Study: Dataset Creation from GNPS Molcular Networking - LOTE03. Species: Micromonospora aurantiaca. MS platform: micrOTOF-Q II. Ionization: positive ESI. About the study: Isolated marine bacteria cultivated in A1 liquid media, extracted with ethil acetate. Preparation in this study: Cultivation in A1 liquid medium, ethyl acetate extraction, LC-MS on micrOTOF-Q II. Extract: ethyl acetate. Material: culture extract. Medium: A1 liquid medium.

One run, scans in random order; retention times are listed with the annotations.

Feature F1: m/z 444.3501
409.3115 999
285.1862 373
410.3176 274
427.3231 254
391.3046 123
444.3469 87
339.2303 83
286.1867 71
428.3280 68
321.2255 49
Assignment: Ion formula C28H46NO3+; adduct and structure open. Likely class: Steroids and steroid derivatives. (p = 0.93). Retention 28.0 min.
Peak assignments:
  m/z 285.1862 C19H25O2+
  m/z 391.3046 C28H39O+ loss of 2 H2O + NH3
  m/z 409.3115 C28H41O2+ loss of H2O + NH3
  m/z 427.3231 C28H43O3+ loss of NH3
  m/z 444.3469 C28H46NO3+ precursor

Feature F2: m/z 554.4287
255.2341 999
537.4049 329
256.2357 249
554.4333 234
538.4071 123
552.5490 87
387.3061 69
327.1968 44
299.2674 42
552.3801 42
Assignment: Ion C28H60NO9+, likely [M+NH4]+ of C28H56O9; structure open. Likely class: Fatty Acyls. (p = 0.94). Retention 28.6 min.
Peak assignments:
  m/z 255.2341 C16H31O2+
  m/z 537.4049 C28H57O9+ loss of NH3
  m/z 554.4333 C28H60NO9+ precursor
Possible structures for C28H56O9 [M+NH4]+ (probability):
  0.50 CCCCCCCCCCCCCC(=O)OCCOCCOCCOCCOCCOCCOCCO
  0.50 none of these

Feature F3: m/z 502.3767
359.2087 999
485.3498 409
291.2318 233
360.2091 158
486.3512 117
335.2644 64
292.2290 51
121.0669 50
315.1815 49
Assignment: Ion C27H52NO7+, likely [M+NH4]+ of C27H48O7; structure open. (p = 0.95). Retention 25.7 min.
Peak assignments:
  m/z 315.1815 C16H27O6+
  m/z 359.2087 C18H31O7+
  m/z 485.3498 C27H49O7+ loss of NH3
Possible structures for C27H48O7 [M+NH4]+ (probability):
  0.16 CCCCCCC(C)(C)c1ccc(OCCOCCOCCOCCOCCOCCO)cc1
  0.04 CCCCCCCCCc1ccc(OCCOCCOCCOCCOCCOCCO)cc1
  0.80 none of these

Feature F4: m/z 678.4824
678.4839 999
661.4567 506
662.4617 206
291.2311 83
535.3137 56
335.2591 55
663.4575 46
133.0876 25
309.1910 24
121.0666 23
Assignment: Ion C35H68NO11+, likely [M+NH4]+ of C35H64O11; structure open. (p = 0.94). Retention 25.5 min.
Peak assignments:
  m/z 121.0666 C8H9O+
  m/z 133.0876 C6H13O3+
  m/z 291.2311 C19H31O2+
  m/z 309.1910 C14H29O7+
  m/z 335.2591 C21H35O3+
  m/z 535.3137 C26H47O11+
  m/z 661.4567 C35H65O11+ loss of NH3
  m/z 678.4839 C35H68NO11+ precursor
Possible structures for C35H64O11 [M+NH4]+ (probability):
  0.49 CCCCCCCCCc1ccc(OCCOCCOCCOCCOCCOCCOCCOCCOCCOCCO)cc1
  0.04 CC(C)CCCCCCc1ccc(OCCOCCOCCOCCOCCOCCOCCOCCOCCOCCO)cc1
  0.04 CCCCCCCCCc1ccccc1OCCOCCOCCOCCOCCOCCOCCOCCOCCOCCO
  0.04 CC(C)C(C)CC(C)(C)c1ccc(OCCOCCOCCOCCOCCOCCOCCOCCOCCOCCO)cc1
  0.04 CCCCCCC(C)(C)c1ccc(OCCOCCOCCOCCOCCOCCOCCOCCOCCOCCO)cc1
  0.35 none of these

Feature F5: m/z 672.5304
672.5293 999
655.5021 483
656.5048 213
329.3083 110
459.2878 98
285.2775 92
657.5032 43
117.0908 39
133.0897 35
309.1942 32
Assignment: Ion formula C34H74NO11+; adduct and structure open. Likely class: Organooxygen compounds. (p = 0.97). Retention 30.2 min.
Peak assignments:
  m/z 117.0908 C6H13O2+
  m/z 285.2775 C18H37O2+
  m/z 655.5021 C34H71O11+ loss of NH3
  m/z 672.5293 C34H74NO11+ precursor

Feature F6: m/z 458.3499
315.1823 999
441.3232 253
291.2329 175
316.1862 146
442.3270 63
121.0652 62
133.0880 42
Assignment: Ion C25H48NO6+, likely [M+NH4]+ of C25H44O6; structure open. (p = 0.93). Retention 26.0 min.
Peak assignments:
  m/z 121.0652 C8H9O+
  m/z 315.1823 C16H27O6+
  m/z 441.3232 C25H45O6+ loss of NH3
Possible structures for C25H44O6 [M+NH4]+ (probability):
  0.26 CCCCCCC(C)(C)c1ccc(OCCOCCOCCOCCOCCO)cc1
  0.11 CCCCCCCCCc1ccc(OCCOCCOCCOCCOCCO)cc1
  0.04 CCCCCC(C)(CC)c1ccc(OCCOCCOCCOCCOCCO)cc1
  0.59 none of these
